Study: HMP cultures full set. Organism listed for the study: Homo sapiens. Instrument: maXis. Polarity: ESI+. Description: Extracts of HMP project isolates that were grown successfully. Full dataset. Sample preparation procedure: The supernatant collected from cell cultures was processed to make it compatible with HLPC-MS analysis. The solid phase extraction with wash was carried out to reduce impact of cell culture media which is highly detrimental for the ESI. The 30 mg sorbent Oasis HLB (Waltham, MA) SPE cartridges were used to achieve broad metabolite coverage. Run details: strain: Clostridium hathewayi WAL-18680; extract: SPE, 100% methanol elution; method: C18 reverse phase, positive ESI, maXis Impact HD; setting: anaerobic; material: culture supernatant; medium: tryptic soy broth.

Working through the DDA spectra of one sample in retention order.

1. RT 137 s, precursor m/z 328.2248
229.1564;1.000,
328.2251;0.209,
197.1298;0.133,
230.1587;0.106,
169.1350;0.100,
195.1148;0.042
Ion C16H30N3O4+, likely [M+H]+ of C16H29N3O4; structure open. Likely class: Carboxylic acids and derivatives.
Peak assignments: 169.1350: C9H17N2O+; 195.1148: C10H15N2O2+; 197.1298: C10H17N2O2+; 229.1564: C11H21N2O3+ (C5H9NO lost); 328.2251: C16H30N3O4+ precursor
Structure candidates for C16H29N3O4 [M+H]+, most likely first: 50% Diprotin B, CC(C)CC(NC(=O)C1CCCN1C(=O)C(N)C(C)C)C(=O)O; 31% CCC(C)C(NC(=O)C1CCCN1C(=O)C(N)C(C)C)C(=O)O; 19% something else

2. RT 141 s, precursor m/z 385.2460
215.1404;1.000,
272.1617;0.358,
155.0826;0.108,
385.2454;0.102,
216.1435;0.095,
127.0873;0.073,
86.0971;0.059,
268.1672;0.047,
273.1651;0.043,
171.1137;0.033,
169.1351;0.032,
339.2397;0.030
Ion C18H33N4O5+, likely [M+H]+ of C18H32N4O5; structure open. Likely class: Polypeptides.
Peak assignments: 86.0971: C5H12N+; 127.0873: C6H11N2O+; 155.0826: C7H11N2O2+; 215.1404: C10H19N2O3+; 268.1672: C13H22N3O3+; 272.1617: C12H22N3O4+; 385.2454: C18H33N4O5+ precursor
Structure candidates for C18H32N4O5 [M+H]+, most likely first: 11% CCC(C)C(N)C(=O)NCC(=O)N1CCCC1C(=O)NC(C(=O)O)C(C)C (in silico); 11% CC(C)CC(N)C(=O)NCC(=O)N1CCCC1C(=O)NC(C(=O)O)C(C)C (in silico); 78% something else

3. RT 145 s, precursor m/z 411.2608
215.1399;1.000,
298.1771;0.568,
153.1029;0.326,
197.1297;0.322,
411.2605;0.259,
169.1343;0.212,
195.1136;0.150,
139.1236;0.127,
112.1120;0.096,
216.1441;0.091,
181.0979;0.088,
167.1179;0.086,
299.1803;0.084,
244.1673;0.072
Ion C20H35N4O5+, likely [M+H]+ of C20H34N4O5; structure open.
Peak assignments: 112.1120: C7H14N+; 139.1236: C8H15N2+; 153.1029: C8H13N2O+; 167.1179: C9H15N2O+; 169.1343: C9H17N2O+; 181.0979: C9H13N2O2+; 195.1136: C10H15N2O2+; 197.1297: C10H17N2O2+; 215.1399: C10H19N2O3+; 244.1673: C11H22N3O3+; 298.1771: C14H24N3O4+; 411.2605: C20H35N4O5+ precursor

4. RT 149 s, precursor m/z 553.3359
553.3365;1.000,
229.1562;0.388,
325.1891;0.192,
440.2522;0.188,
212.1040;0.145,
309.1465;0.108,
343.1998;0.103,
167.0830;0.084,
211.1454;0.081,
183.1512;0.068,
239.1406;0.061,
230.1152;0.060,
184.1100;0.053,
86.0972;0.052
Ion C26H45N6O7+, likely [M+H]+ of C26H44N6O7; structure open.
Peak assignments: 86.0972: C5H12N+; 167.0830: C8H11N2O2+; 211.1454: C11H19N2O2+; 212.1040: C9H14N3O3+; 229.1562: C11H21N2O3+; 230.1152: C9H16N3O4+; 239.1406: C12H19N2O3+; 309.1465: C15H21N2O5+; 325.1891: C15H25N4O4+; 343.1998: C15H27N4O5+; 440.2522: C20H34N5O6+; 553.3365: C26H45N6O7+ precursor

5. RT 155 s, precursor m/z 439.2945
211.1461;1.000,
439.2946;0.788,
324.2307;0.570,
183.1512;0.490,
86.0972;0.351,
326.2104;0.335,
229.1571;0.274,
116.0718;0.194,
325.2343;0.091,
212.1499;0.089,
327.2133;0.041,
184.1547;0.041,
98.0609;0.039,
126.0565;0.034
Ion C22H39N4O5+, likely [M+H]+ of C22H38N4O5; structure open. Likely class: Polypeptides.
Peak assignments: 86.0972: C5H12N+; 116.0718: C5H10NO2+; 211.1461: C11H19N2O2+; 324.2307: C17H30N3O3+; 439.2946: C22H39N4O5+ precursor
Structure candidates for C22H38N4O5 [M+H]+, most likely first: 7% CC(C)CC(N)C(=O)N1CCCC1C(=O)NC(CC(C)C)C(=O)N1CCCC1C(=O)O (in silico); 4% CCC(C)C(N)C(=O)N1CCCC1C(=O)NC(CC(C)C)C(=O)N1CCCC1C(=O)O (in silico); 3% CCC(C)C(NC(=O)C1CCCN1C(=O)C(N)CC(C)C)C(=O)N1CCCC1C(=O)O (in silico); 86% something else

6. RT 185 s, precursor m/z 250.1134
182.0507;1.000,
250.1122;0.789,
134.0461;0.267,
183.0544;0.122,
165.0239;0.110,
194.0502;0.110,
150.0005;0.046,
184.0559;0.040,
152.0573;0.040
Ion C11H16N5S+, likely [M+H]+ of C11H15N5S; structure open. Likely class: Imidazopyrimidines.
Peak assignments: 134.0461: C5H4N5+; 165.0239: C6H5N4S+ (C5H11N lost); 182.0507: C6H8N5S+ (C5H8 lost); 194.0502: C7H8N5S+ (C4H8 lost); 250.1122: C11H16N5S+ precursor
Structure candidates for C11H15N5S [M+H]+, most likely first: 34% N-(3-methylbut-2-enyl)-2-methylsulfanyl-7H-purin-6-amine, CSc1nc(NCC=C(C)C)c2[nH]cnc2n1; 66% something else

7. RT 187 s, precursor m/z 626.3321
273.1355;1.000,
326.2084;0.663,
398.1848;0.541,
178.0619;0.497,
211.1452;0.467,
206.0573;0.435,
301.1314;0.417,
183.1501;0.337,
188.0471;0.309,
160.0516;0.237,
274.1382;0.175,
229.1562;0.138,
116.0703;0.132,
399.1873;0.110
Ion C31H44N7O7+, likely [M+H]+ of C31H43N7O7; structure open. Likely class: Carboxylic acids and derivatives.
Peak assignments: 116.0703: C5H10NO2+; 160.0516: C8H6N3O+; 178.0619: C8H8N3O2+; 183.1501: C10H19N2O+; 188.0471: C9H6N3O2+; 206.0573: C9H8N3O3+; 211.1452: C11H19N2O2+; 229.1562: C11H21N2O3+; 301.1314: C15H17N4O3+; 326.2084: C16H28N3O4+; 398.1848: C20H24N5O4+

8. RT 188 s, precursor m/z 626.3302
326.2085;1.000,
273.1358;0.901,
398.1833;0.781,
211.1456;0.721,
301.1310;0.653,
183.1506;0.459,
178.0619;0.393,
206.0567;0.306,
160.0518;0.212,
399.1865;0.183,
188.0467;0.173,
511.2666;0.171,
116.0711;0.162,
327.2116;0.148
Ion C31H44N7O7+, likely [M+H]+ of C31H43N7O7; structure open. Likely class: Carboxylic acids and derivatives.
Peak assignments: 116.0711: C5H10NO2+; 160.0518: C8H6N3O+; 178.0619: C8H8N3O2+; 183.1506: C10H19N2O+; 188.0467: C9H6N3O2+; 206.0567: C9H8N3O3+; 211.1456: C11H19N2O2+; 326.2085: C16H28N3O4+; 398.1833: C20H24N5O4+; 511.2666: C26H35N6O5+

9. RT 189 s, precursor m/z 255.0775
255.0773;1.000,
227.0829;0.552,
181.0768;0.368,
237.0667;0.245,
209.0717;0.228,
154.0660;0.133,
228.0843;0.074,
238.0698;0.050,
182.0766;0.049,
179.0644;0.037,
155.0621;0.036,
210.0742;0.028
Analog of 11-Hydroxycanthin-6-one (O=c1cccc2c1c1cc[nH]c3ccc(=O)n2c31); mass difference +18.0106, +H2O. That gives C14H11N2O3+. The scaffold is a hypothesis.
Peak assignments: 154.0660: C11H8N+; 155.0621: C10H7N2+; 181.0768: C12H9N2+ (C2H2O3 lost); 209.0717: C13H9N2O+ (CH2O2 lost); 227.0829: C13H11N2O2+ (CO lost); 237.0667: C14H9N2O2+ (H2O lost); 255.0773: C14H11N2O3+ precursor

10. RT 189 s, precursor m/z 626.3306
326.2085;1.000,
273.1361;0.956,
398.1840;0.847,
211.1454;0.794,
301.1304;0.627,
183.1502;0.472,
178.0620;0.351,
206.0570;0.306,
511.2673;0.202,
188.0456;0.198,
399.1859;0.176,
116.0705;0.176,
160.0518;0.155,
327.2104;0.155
Ion C31H44N7O7+, likely [M+H]+ of C31H43N7O7; structure open. Likely class: Carboxylic acids and derivatives.
Peak assignments: 116.0705: C5H10NO2+; 160.0518: C8H6N3O+; 178.0620: C8H8N3O2+; 183.1502: C10H19N2O+; 188.0456: C9H6N3O2+; 206.0570: C9H8N3O3+; 211.1454: C11H19N2O2+; 273.1361: C14H17N4O2+; 326.2085: C16H28N3O4+; 398.1840: C20H24N5O4+; 511.2673: C26H35N6O5+

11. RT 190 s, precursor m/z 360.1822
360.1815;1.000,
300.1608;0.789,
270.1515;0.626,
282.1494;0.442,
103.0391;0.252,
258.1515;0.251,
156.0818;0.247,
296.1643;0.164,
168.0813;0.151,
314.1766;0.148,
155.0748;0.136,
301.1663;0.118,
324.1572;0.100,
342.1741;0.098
Ion C20H26NO5+, likely [M+H]+ of C20H25NO5; structure open.
Peak assignments: 103.0391: C4H7O3+; 156.0818: C11H10N+; 168.0813: C12H10N+; 258.1515: C16H20NO2+; 270.1515: C17H20NO2+ (C3H6O3 lost); 282.1494: C18H20NO2+ (C2H6O3 lost); 296.1643: C16H24O5+•; 300.1608: C18H22NO3+ (C2H4O2 lost); 314.1766: C19H24NO3+ (CH2O2 lost)

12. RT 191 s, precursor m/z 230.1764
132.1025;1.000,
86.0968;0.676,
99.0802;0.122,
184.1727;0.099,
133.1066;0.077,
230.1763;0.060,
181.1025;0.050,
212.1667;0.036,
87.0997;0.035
Ion C12H24NO3+, likely [M+H]+ of C12H23NO3; structure open. Likely class: Carboxylic acids and derivatives.
Peak assignments: 86.0968: C5H12N+; 99.0802: C6H11O+; 132.1025: C6H14NO2+ (C6H10O lost); 230.1763: C12H24NO3+ precursor

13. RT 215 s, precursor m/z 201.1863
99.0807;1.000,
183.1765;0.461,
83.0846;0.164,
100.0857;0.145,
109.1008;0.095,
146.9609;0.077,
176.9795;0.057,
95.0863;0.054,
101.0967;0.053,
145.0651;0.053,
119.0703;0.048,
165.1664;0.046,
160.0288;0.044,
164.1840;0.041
Ion formula C12H25O2+; adduct and structure open.
Peak assignments: 95.0863: C7H11+; 99.0807: C6H11O+; 101.0967: C6H13O+; 109.1008: C8H13+ (C4H12O2 lost)

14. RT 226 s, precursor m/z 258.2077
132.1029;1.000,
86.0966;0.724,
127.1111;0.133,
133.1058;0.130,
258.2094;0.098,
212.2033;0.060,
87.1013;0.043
Ion C14H28NO3+, likely [M+H]+ of C14H27NO3; structure open. Likely class: Carboxylic acids and derivatives.
Peak assignments: 86.0966: C5H12N+; 132.1029: C6H14NO2+; 258.2094: C14H28NO3+ precursor
Structure candidates for C14H27NO3 [M+H]+, most likely first: 14% Leu-C8:0, CCCCCCCC(=O)NC(CC(C)C)C(=O)O; 6% 3-methyl-2-(octanoylamino)pentanoic acid, CCCCCCCC(=O)NC(C(=O)O)C(C)CC (in silico); 80% something else

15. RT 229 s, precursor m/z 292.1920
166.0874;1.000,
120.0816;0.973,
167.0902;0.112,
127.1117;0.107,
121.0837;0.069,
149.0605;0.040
C17H25NO3, seen as [M+H]+. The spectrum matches Phe-C8:0, CCCCCCCC(=O)NC(Cc1ccccc1)C(=O)O (MSI level 2).
Peak assignments: 120.0816: C8H10N+ phenylalanine immonium; 127.1117: C8H15O+; 149.0605: C9H9O2+; 166.0874: C9H12NO2+

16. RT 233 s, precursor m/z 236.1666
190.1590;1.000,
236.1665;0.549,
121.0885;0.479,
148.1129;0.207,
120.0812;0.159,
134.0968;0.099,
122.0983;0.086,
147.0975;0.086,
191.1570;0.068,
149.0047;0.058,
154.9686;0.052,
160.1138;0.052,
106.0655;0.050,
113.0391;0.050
Ion C14H22NO2+, likely [M+H]+ of C14H21NO2; structure open. Likely class: Carboxylic acids and derivatives.
Peak assignments: 106.0655: C7H8N+; 113.0391: C9H5+; 120.0812: C8H10N+; 121.0885: C8H11N+•; 134.0968: C9H12N+; 148.1129: C10H14N+ (C4H8O2 lost); 160.1138: C11H14N+ (C3H8O2 lost); 190.1590: C13H20N+ (CH2O2 lost); 236.1665: C14H22NO2+ precursor
Structure candidates for C14H21NO2 [M+H]+, most likely first: 11% 2-(2,6-dimethylanilino)-4-methylpentanoic acid, Cc1cccc(C)c1NC(CC(C)C)C(=O)O; 6% 2-(3,5-dimethylanilino)-4-methylpentanoic acid, Cc1cc(C)cc(NC(CC(C)C)C(=O)O)c1; 83% something else

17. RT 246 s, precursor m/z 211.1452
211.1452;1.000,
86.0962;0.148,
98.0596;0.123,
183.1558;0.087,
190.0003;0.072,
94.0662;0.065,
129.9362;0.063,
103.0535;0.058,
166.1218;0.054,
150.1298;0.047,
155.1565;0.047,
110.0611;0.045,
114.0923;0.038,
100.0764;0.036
Ion formula C11H19N2O2+; adduct and structure open. Likely class: Carboxylic acids and derivatives.
Peak assignments: 86.0962: C5H12N+; 94.0662: C6H8N+; 98.0596: C5H8NO+; 100.0764: C5H10NO+; 110.0611: C6H8NO+; 114.0923: C6H12NO+ (C5H7NO lost); 211.1452: C11H19N2O2+ precursor
Structure candidates for C11H18N2O2 [M+H]+, most likely first: 12% Cyclo(proline-leucine), CC(C)CC1NC(=O)C2CCCN2C1=O; 8% CCCCC1NC(=O)C2CCCN2C1=O; 80% something else

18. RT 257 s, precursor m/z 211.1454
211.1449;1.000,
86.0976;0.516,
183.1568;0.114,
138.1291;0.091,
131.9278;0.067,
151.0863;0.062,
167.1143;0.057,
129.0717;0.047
Ion C11H19N2O2+, likely [M+H]+ of C11H18N2O2; structure open.
Peak assignments: 86.0976: C5H12N+; 138.1291: C9H16N+ (C2H3NO2 lost); 151.0863: C8H11N2O+ (C3H8O lost); 211.1449: C11H19N2O2+ precursor
Structure candidates for C11H18N2O2 [M+H]+, most likely first: 35% Cyclo(proline-leucine), CC(C)CC1NC(=O)C2CCCN2C1=O; 65% something else

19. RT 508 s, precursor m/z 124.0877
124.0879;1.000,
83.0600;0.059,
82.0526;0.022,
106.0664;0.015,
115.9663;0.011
Ion formula C6H10N3+; adduct and structure open.
Peak assignments: 83.0600: C4H7N2+ (C2H3N lost); 124.0879: C6H10N3+ precursor
